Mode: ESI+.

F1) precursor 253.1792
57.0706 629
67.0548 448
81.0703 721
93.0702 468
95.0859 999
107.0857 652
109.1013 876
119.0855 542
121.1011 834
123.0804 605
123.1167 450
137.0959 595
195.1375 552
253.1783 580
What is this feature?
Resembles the [M+H]+ spectrum of b-Caryophyllene oxide (C=C1CCC2OC2(C)CCC2C1CC2(C)C, m/z 221.1900); the precursor differs by +O2. Formula C15H24O3, [M+H]+. Suggests two more oxygens. The link is tentative. Retention 3.7 min.

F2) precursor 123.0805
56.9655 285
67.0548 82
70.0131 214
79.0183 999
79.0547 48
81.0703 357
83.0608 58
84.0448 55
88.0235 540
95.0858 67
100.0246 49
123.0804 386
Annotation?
Fragments: 95.0858 C7H11+, 81.0703 C6H9+, 79.0547 C6H7+, 79.0183 C5H3O+, 67.0548 C5H7+. C8H11O+; most likely C8H10O as [M+H]+. No structure assigned. Retention 3.8 min.

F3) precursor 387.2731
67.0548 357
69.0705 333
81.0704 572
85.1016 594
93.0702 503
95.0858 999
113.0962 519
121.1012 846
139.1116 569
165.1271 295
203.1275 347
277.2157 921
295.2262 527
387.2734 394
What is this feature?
Fragment formulas: 277.2157 C18H29O2+, 95.0858 C7H11+, 85.1016 C6H13+. Ion formula C21H39O6+; adduct and structure open. Retention 3.8 min.

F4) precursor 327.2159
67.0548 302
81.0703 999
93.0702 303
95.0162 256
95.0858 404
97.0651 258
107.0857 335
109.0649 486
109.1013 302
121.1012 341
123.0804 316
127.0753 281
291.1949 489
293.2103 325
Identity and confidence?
C18H31O5+; most likely C18H30O5 as [M+H]+. No structure assigned. Retention 3.9 min.

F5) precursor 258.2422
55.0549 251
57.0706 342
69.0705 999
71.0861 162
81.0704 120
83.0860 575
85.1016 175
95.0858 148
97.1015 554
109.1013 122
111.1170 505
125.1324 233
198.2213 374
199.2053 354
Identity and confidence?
Ion formula C15H32NO2+; adduct and structure open. Retention 3.9 min.

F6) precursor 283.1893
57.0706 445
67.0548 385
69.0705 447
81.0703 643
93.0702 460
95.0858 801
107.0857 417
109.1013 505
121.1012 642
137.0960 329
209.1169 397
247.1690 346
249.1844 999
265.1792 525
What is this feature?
Fragment formulas: 265.1792 C16H25O3+, 109.1013 C8H13+, 95.0858 C7H11+, 81.0703 C6H9+. Level 3: related to the [M+H]+ ion of 1-methyl-4-(6-methylhept-5-en-2-yl)-2,3-dioxabicyclo[2.2.2]oct-5-ene, CC(C)=CCCC(C)C12C=CC(C)(CC1)OO2, with +CH2O2 (+46.0055 Da). Ion C16H27O4+, neutral C16H26O4. Treat the relationship as a lead only. Retention 3.9 min.

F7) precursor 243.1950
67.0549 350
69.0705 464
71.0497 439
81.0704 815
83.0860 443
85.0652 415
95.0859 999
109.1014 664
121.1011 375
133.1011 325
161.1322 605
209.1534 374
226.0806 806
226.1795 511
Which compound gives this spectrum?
C14H27O3+; most likely C14H26O3 as [M+H]+. No structure assigned. Retention 3.9 min.

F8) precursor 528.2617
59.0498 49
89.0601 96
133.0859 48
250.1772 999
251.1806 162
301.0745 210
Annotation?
Unassigned. Retention 3.9 min.

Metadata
Instrument: Q Exactive
Sample: run type: blank
Data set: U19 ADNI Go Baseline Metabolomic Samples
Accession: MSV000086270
